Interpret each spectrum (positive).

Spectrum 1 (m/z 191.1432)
medium: 107.0857 [C8H11+ (loss of C5H8O)], 109.0649 [C7H9O+ (loss of C6H10)], 121.1013 [C9H13+ (loss of C4H6O)], 131.0858 [C10H11+ (loss of C3H8O)], 133.1012 [C10H13+ (loss of C3H6O)], 149.0960 [C10H13O+ (loss of C3H6)]. tall: 109.1013 [C8H13+ (loss of C5H6O)], 135.0805 [C9H11O+ (loss of C4H8)], 173.1325 [C13H17+ (loss of H2O)], 191.1431 [C13H19O+ (precursor)].
What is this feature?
Composition C13H19O+; not identified further. (p = 1.00). Elutes at 228 s.
Possible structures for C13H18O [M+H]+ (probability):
  0.23 4-(2,6,6-trimethylcyclohex-2-en-1-ylidene)but-3-en-2-one, CC(=O)C=C=C1C(C)=CCCC1(C)C
  0.08 4-(6,6-dimethyl-2-bicyclo[3.1.1]hept-2-enyl)but-3-en-2-one, CC(=O)C=CC1=CCC2CC1C2(C)C
  0.69 not listed

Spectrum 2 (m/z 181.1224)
medium: 57.0704 [C4H9+], 83.0494 [C5H7O+ (loss of C6H10O)], 95.0493 [C6H7O+ (loss of C5H10O)], 116.9720, 121.1011 [C9H13+ (loss of C2H4O2)], 135.1169 [C10H15+ (loss of CH2O2)], 145.1010 [C11H13+ (loss of 2 H2O)]. tall: 125.0598 [C7H9O2+ (loss of C4H8)], 163.1118 [C11H15O+ (loss of H2O)], 181.1217 [C11H17O2+ (precursor)].
Best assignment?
Ion C11H17O2+, likely [M+H]+ of C11H16O2; structure open. (p = 0.95). Elutes at 159 s.
Possible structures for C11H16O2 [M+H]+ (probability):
  0.06 3-methyl-1-(7-oxabicyclo[2.2.1]heptan-2-yl)but-2-en-1-one, CC(C)=CC(=O)C1CC2CCC1O2
  0.06 2,2-dimethyl-5,6,7,8-tetrahydro-3H-chromen-4-one, CC1(C)CC(=O)C2=C(CCCC2)O1
  0.03 CC(C)=CC(=O)CC1CCCC1=O (in silico)
  0.85 not listed

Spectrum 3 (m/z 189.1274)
medium: 105.0698 [C8H9+ (loss of C5H8O)], 119.0858 [C9H11+ (loss of C4H6O)], 143.0855 [C11H11+ (loss of C2H6O)], 145.1011 [C11H13+ (loss of C2H4O)], 147.0807 [C10H11O+ (loss of C3H6)], 147.1169 [C11H15+ (loss of C2H2O)], 156.0937 [C12H12+•], 174.1038 [C12H14O+•]. tall: 171.1172 [C13H15+ (loss of H2O)], 189.1273 [C13H17O+ (precursor)].
Best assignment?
Composition C13H17O+; not identified further. (p = 1.00). Elutes at 253 s.

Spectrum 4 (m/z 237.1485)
short: 109.0647 [C7H9O+]. medium: 121.0650 [C8H9O+], 135.0806 [C9H11O+], 137.0596 [C8H9O2+], 163.0755 [C10H11O2+ (loss of C4H10O)], 177.1275 [C12H17O+ (loss of C2H4O2)], 181.0860 [C10H13O3+ (loss of C4H8)], 219.1383 [C14H19O2+ (loss of H2O)]. tall: 159.1170 [C12H15+ (loss of C2H6O3)], 237.1487 [C14H21O3+ (precursor)].
Which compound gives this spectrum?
Composition C14H21O3+; not identified further. (p = 1.00). Elutes at 220 s.

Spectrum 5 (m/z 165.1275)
medium: 81.0700 [C6H9+ (loss of C5H8O)], 95.0493 [C6H7O+ (loss of C5H10)], 107.0858 [C8H11+ (loss of C3H6O)], 109.0648 [C7H9O+ (loss of C4H8)], 119.0853 [C9H11+ (loss of C2H6O)], 123.0803 [C8H11O+ (loss of C3H6)], 147.1164 [C11H15+ (loss of H2O)]. tall: 121.1012 [C9H13+ (loss of C2H4O)], 123.1170 [C9H15+ (loss of C2H2O)], 165.1275 [C11H17O+ (precursor)].
What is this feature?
Ion C11H17O+, likely [M+H]+ of C11H16O; structure open. Class: Organooxygen compounds. (p = 0.76). Elutes at 227 s.
Possible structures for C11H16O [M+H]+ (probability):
  0.10 bicyclo[5.3.1]undec-7-en-2-one, O=C1CCCCC2=CCCC1C2
  0.90 not listed

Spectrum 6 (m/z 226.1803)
medium: 69.0702 [C5H9+], 97.1012 [C7H13+], 107.0856 [C8H11+], 121.1011 [C9H13+]. tall: 81.0701 [C6H9+], 83.0857 [C6H11+], 95.0856 [C7H11+], 163.1482 [C12H19+ (loss of CH5NO2)], 180.1747 [C12H22N+ (loss of CH2O2)], 226.1802 [C13H24NO2+ (precursor)].
Best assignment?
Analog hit: FA 13:1;O2 | [M+H-H2O]+ | delta -0.9840 | +HN -O. Ion formula C13H24NO2+. Probably O replaced by NH (such as acid to amide); the site is not known. Treat the relationship as a lead only. Elutes at 261 s.

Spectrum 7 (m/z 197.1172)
medium: 67.0546 [C5H7+], 69.0702 [C5H9+], 95.0862 [C7H11+], 113.9641, 127.1116 [C8H15O+ (loss of C3H2O2)], 133.1009 [C10H13+ (loss of CH2O2 + H2O)], 135.1162 [C10H15+ (loss of CH2O3)], 179.1068 [C11H15O2+ (loss of H2O)], 197.1173 [C11H17O3+ (precursor)]. tall: 109.1013 [C8H13+ (loss of C3H4O3)].
Best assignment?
Composition C11H17O3+; not identified further. (p = 1.00). Elutes at 232 s.

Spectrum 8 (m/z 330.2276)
short: 115.0385 [C5H7O3+], 142.1233. medium: 76.0758 [C3H10NO+], 81.0699 [C6H9+], 84.0809 [C5H10N+], 123.1168 [C9H15+]. tall: 116.1070 [C6H14NO+], 330.2273 [C17H32NO5+ (precursor)].
Best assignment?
Ion C17H32NO5+, likely [M+H]+ of C17H31NO5; structure open. Class: Fatty Acyls. (p = 0.96). Elutes at 154 s.
Possible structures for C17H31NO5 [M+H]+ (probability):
  0.09 COCCN1C(C)(C)CC(OC(=O)CCCC(=O)O)CC1(C)C (in silico)
  0.06 COCCN1C(C)(C)CC(OC(=O)CCC(=O)OC)CC1(C)C (in silico)
  0.85 not listed

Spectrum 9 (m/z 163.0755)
short: 116.9663. medium: 139.9820, 163.0755 [C10H11O2+ (precursor)]. tall: 105.0336 [C7H5O+ (loss of C3H6O)].
Which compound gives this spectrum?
Composition C10H11O2+; not identified further. (p = 1.00). Elutes at 137 s.
Possible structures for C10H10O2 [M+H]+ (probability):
  0.30 Allyl benzoate, C=CCOC(=O)c1ccccc1
  0.17 Benzoylacetone, CC(=O)CC(=O)c1ccccc1
  0.53 not listed

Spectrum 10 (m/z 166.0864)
short: 115.9643, 120.0807 [C8H10N+ (loss of CH2O2)], 138.0912 [C8H12NO+ (loss of CO)], 148.0755 [C9H10NO+ (loss of H2O)], 150.0549 [C8H8NO2+ (loss of CH4)]. medium: 110.0966 [C7H12N+ (loss of C2O2)], 124.0869, 142.9671. tall: 82.0654 [C5H8N+ (loss of C4H4O2)], 166.0864 [C9H12NO2+ (precursor)].
Annotation?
Composition C9H12NO2+; not identified further. (p = 1.00). Elutes at 229 s.

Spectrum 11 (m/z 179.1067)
short: 91.0543 [C7H7+ (loss of C4H8O2)], 119.0856 [C9H11+ (loss of C2H4O2)], 121.0645 [C8H9O+ (loss of C3H6O)], 151.1117 [C10H15O+ (loss of CO)]. medium: 93.0699 [C7H9+ (loss of C4H6O2)], 105.0699 [C8H9+ (loss of C3H6O2)], 107.0855 [C8H11+ (loss of C3H4O2)], 161.0962 [C11H13O+ (loss of H2O)]. tall: 133.1012 [C10H13+ (loss of CH2O2)], 179.1066 [C11H15O2+ (precursor)].
What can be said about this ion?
Composition C11H15O2+; not identified further. (p = 1.00). Elutes at 166 s.

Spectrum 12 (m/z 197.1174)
medium: 107.0854 [C8H11+ (loss of C3H6O3)], 109.1011 [C8H13+ (loss of C3H4O3)], 125.0963 [C8H13O+ (loss of C3H4O2)], 133.1013 [C10H13+ (loss of CH2O2 + H2O)], 135.1167 [C10H15+ (loss of CH2O3)]. tall: 71.0131 [C3H3O2+], 141.0181, 155.1068 [C9H15O2+ (loss of C2H2O)], 179.1067 [C11H15O2+ (loss of H2O)], 197.1180 [C11H17O3+ (precursor)].
What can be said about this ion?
Composition C11H17O3+; not identified further. (p = 0.93). Elutes at 191 s.
Possible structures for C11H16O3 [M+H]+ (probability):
  0.15 Loliolide, CC1(C)CC(O)CC2(C)OC(=O)C=C12
  0.85 not listed

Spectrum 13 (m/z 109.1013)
short: 107.0855. medium: 55.0547 [C4H7+ (loss of C4H6)], 67.9353, 79.0544 [C6H7+ (loss of C2H6)], 86.0064. tall: 67.0546 [C5H7+ (loss of C3H6)], 81.0700 [C6H9+ (loss of C2H4)], 109.1012 [C8H13+ (precursor)].
Which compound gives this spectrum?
Composition C8H13+; not identified further. (p = 1.00). Elutes at 233 s.

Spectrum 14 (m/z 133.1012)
short: 79.0543, 93.0698 [C7H9+ (loss of C3H4)]. medium: 91.0543 [C7H7+ (loss of C3H6)], 131.0856. tall: 105.0700 [C8H9+ (loss of C2H4)], 133.1012 [C10H13+ (precursor)].
Annotation?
Composition C10H13+; not identified further. (p = 1.00). Elutes at 166 s.

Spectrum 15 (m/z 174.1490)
short: 58.0657 [C3H8N+], 114.0551, 128.1071 [C7H14NO+ (loss of C2H6O)]. medium: 59.0496 [C3H7O+], 98.0965 [C6H12N+ (loss of C3H8O2)], 113.9639, 116.1069 [C6H14NO+ (loss of C3H6O)], 131.9744, 156.1381 [C9H18NO+ (loss of H2O)]. tall: 174.1489 [C9H20NO2+ (precursor)].
Annotation?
Composition C9H20NO2+; not identified further. (p = 1.00). Elutes at 20 s.
Possible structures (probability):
  0.30 Triisopropanolamine, CC(O)CN(CC(C)O)CC(C)O as [M+H-H2O]+
  0.11 1-(2,6-dimethylmorpholin-4-yl)propan-2-ol, CC(O)CN1CC(C)OC(C)C1 as [M+H]+
  0.04 1-(2,5-dimethylmorpholin-4-yl)propan-2-ol, CC(O)CN1CC(C)OCC1C as [M+H]+
  0.03 2-[(2R,6S)-2,6-dimethylmorpholin-4-yl]propan-1-ol, CC1CN(C(C)CO)CC(C)O1 as [M+H]+
  0.52 not listed

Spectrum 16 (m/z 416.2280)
medium: 81.0699 [C6H9+], 84.0809 [C5H10N+], 102.0913 [C5H12NO+], 115.0389 [C5H7O3+], 145.0496 [C6H9O4+], 159.0650 [C7H11O4+]. tall: 123.1168 [C9H15+], 202.1072 [C9H16NO4+], 216.1230 [C10H18NO4+], 416.2278 [C20H34NO8+ (precursor)].
Which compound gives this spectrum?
Composition C20H34NO8+; not identified further. (p = 0.96). Elutes at 160 s.

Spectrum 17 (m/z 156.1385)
medium: 60.0010, 72.9375, 90.9477, 110.0716, 113.9639, 114.9644, 132.9771. tall: 58.0657 [C3H8N+ (loss of C6H10O)], 156.1385 [C9H18NO+ (precursor)].
What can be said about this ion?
Composition C9H18NO+; not identified further. Class: Piperidines. Possibly formed in the source. (p = 1.00). Elutes at 21 s.

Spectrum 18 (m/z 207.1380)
medium: 121.1012 [C9H13+ (loss of C4H6O2)], 145.1010 [C11H13+ (loss of C2H6O2)], 147.0804 [C10H11O+ (loss of C3H8O)], 156.0932 [C12H12+•], 174.1037 [C12H14O+•]. tall: 105.0700 [C8H9+], 119.0856 [C9H11+ (loss of C4H8O2)], 147.1168 [C11H15+ (loss of C2H4O2)], 189.1273 [C13H17O+ (loss of H2O)], 207.1378 [C13H19O2+ (precursor)].
What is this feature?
Ion C13H19O2+, likely [M+H]+ of C13H18O2; structure open. (p = 0.77). Elutes at 252 s.
Possible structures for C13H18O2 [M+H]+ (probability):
  0.05 CC1=CCC2(O1)C(C)=CC(=O)CC2(C)C
  0.05 4-Oxo-b-ionone, CC(=O)C=CC1=C(C)C(=O)CCC1(C)C
  0.05 3,5,5-trimethyl-4-[(E)-3-oxobut-1-enyl]cyclohex-2-en-1-one, CC(=O)C=CC1C(C)=CC(=O)CC1(C)C
  0.03 C=C1C=CCC(C)(C)C1(O)C=CC(C)=O
  0.82 not listed

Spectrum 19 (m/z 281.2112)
medium: 71.0493 [C4H7O+], 81.0701 [C6H9+], 93.0699 [C7H9+], 159.1168, 169.1219 [C10H17O2+], 177.1269 [C12H17O+], 263.2000 [C17H27O2+ (loss of H2O)]. tall: 99.0804 [C6H11O+], 125.0961 [C8H13O+], 281.2115 [C17H29O3+ (precursor)].
Best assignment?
Composition C17H29O3+; not identified further. (p = 0.99). Elutes at 256 s.

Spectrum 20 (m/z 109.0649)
short: 53.0391 [C4H5+ (loss of C3H4O)], 55.0183 [C3H3O+ (loss of C4H6)], 65.0389 [C5H5+ (loss of C2H4O)], 67.9352, 86.0064, 91.0543 [C7H7+ (loss of H2O)]. medium: 67.0546 [C5H7+ (loss of C2H2O)], 79.0545 [C6H7+ (loss of CH2O)], 81.0701 [C6H9+ (loss of CO)]. tall: 109.0648 [C7H9O+ (precursor)].
What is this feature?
Composition C7H9O+; not identified further. (p = 1.00). Elutes at 230 s.

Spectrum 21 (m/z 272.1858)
short: 115.0392, 192.9113. medium: 81.0700 [C6H9+], 84.0808 [C5H10N+], 123.1169 [C9H15+], 140.1435 [C9H18N+]. tall: 58.0656 [C3H8N+], 272.1857 [C14H26NO4+ (precursor)].
Which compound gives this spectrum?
Ion C14H26NO4+, likely [M+H]+ of C14H25NO4; structure open. (p = 0.98). Elutes at 132 s.
Possible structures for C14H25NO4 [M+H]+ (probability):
  0.25 COC(=O)CCC(=O)OC1CC(C)(C)NC(C)(C)C1
  0.23 CC1(C)CC(OC(=O)CCCC(=O)O)CC(C)(C)N1
  0.04 CC(CC(=O)OC1CC(C)(C)NC(C)(C)C1)C(=O)O
  0.48 not listed

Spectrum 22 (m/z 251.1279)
medium: 121.0650 [C8H9O+], 145.1015 [C11H13+], 149.0602 [C9H9O2+], 153.0547 [C8H9O3+ (loss of C6H10O)], 173.0971 [C12H13O+ (loss of C2H6O3)], 177.0542 [C10H9O3+ (loss of C4H10O)], 191.1060 [C12H15O2+ (loss of C2H4O2)]. tall: 195.0654 [C10H11O4+ (loss of C4H8)], 233.1171 [C14H17O3+ (loss of H2O)], 251.1276 [C14H19O4+ (precursor)].
Best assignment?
Ion C14H19O4+, likely [M+H]+ of C14H18O4; structure open. (p = 0.85). Elutes at 189 s.

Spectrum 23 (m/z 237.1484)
short: 121.0653 [C8H9O+], 149.0953 [C10H13O+ (loss of C4H8O2)], 171.1014 [C9H15O3+ (loss of C5H6)]. medium: 109.0649 [C7H9O+], 159.1169 [C12H15+ (loss of C2H6O3)], 163.0752 [C10H11O2+ (loss of C4H10O)], 177.1272 [C12H17O+ (loss of C2H4O2)], 181.0861 [C10H13O3+ (loss of C4H8)], 219.1381 [C14H19O2+ (loss of H2O)]. tall: 237.1482 [C14H21O3+ (precursor)].
What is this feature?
Composition C14H21O3+; not identified further. (p = 1.00). Elutes at 242 s.

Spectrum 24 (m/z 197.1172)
short: 119.0857 [C9H11+ (loss of C2H6O3)]. medium: 93.0700 [C7H9+], 105.0696 [C8H9+ (loss of C3H8O3)], 151.1118 [C10H15O+ (loss of CH2O2)]. tall: 107.0856 [C8H11+ (loss of C3H6O3)], 133.1012 [C10H13+ (loss of CH2O2 + H2O)], 135.1168 [C10H15+ (loss of CH2O3)], 161.0962 [C11H13O+ (loss of 2 H2O)], 179.1066 [C11H15O2+ (loss of H2O)], 197.1172 [C11H17O3+ (precursor)].
What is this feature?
Loliolide, C11H16O3, [M+H]+, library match (level 2). SMILES O=C1C=C2C(C)(C)CC(O)CC2(C)O1. Elutes at 164 s.

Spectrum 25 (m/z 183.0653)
short: 53.0391 [C4H5+], 99.0442. medium: 113.9636, 131.9743, 140.0468 [C7H8O3+•], 155.0703 [C8H11O3+ (loss of CO)], 183.0655 [C9H11O4+ (precursor)]. tall: 95.0492 [C6H7O+ (loss of C3H4O3)], 123.0441 [C7H7O2+ (loss of C2H4O2)].
Identity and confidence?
[M+H]+ of Syringaldehyde (C9H10O4); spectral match. COc1cc(C=O)cc(OC)c1O. Elutes at 161 s.

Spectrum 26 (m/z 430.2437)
short: 99.0441 [C5H7O2+], 176.0915 [C7H14NO4+]. medium: 81.0700 [C6H9+], 84.0810 [C5H10N+], 102.0914 [C5H12NO+], 115.0389 [C5H7O3+], 123.1168 [C9H15+], 159.0653 [C7H11O4+], 430.2440 [C21H36NO8+ (precursor)]. tall: 216.1233 [C10H18NO4+].
Which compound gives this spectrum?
Composition C21H36NO8+; not identified further. (p = 0.99). Elutes at 186 s.

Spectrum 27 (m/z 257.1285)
medium: 140.0682, 200.0953 [C12H12N2O+•], 201.1380 [C13H17N2+ (loss of C2O2)], 212.1070 [C14H14NO+ (loss of CH3NO)], 213.0667 [C12H9N2O2+ (loss of C3H8)], 228.0888 [C13H12N2O2+•], 242.1050 [C14H14N2O2+•]. tall: 229.0983, 229.1335 [C14H17N2O+ (loss of CO)], 257.1291 [C15H17N2O2+ (precursor)].
Best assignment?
Composition C15H17N2O2+; not identified further. (p = 1.00). Elutes at 254 s.

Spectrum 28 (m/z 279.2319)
medium: 107.0855 [C8H11+], 121.1013 [C9H13+], 123.1166 [C9H15+], 135.1170 [C10H15+]. tall: 67.0547 [C5H7+], 81.0701 [C6H9+], 95.0856 [C7H11+], 109.1014 [C8H13+], 261.2213 [C18H29O+ (loss of H2O)], 279.2319 [C18H31O2+ (precursor)].
What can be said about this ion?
Composition C18H31O2+; not identified further. (p = 1.00). Elutes at 262 s.

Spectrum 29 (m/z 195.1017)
short: 135.0804 [C9H11O+ (loss of C2H4O2)]. medium: 58.0656, 68.9974 [C3HO2+], 85.1012, 107.0855 [C8H11+ (loss of C3H4O3)], 125.0961 [C8H13O+ (loss of C3H2O2)], 135.0439 [C8H7O2+ (loss of C3H8O)], 136.0474, 195.1013 [C11H15O3+ (precursor)]. tall: 153.0910 [C9H13O2+ (loss of C2H2O)].
What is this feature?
Composition C11H15O3+; not identified further. (p = 1.00). Elutes at 240 s.

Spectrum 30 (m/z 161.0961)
short: 93.0699, 138.0343, 143.0858 [C11H11+ (loss of H2O)], 146.0722. medium: 91.0542 [C7H7+ (loss of C4H6O)], 119.0851 [C9H11+ (loss of C2H2O)], 131.0857 [C10H11+ (loss of CH2O)]. tall: 105.0700 [C8H9+ (loss of C3H4O)], 133.1012 [C10H13+ (loss of CO)], 161.0960 [C11H13O+ (precursor)].
What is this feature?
Composition C11H13O+; not identified further. Possibly formed in the source. (p = 1.00). Elutes at 167 s.

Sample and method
Source given for the study: environmental samples
Mass spectrometer: Q Exactive
Study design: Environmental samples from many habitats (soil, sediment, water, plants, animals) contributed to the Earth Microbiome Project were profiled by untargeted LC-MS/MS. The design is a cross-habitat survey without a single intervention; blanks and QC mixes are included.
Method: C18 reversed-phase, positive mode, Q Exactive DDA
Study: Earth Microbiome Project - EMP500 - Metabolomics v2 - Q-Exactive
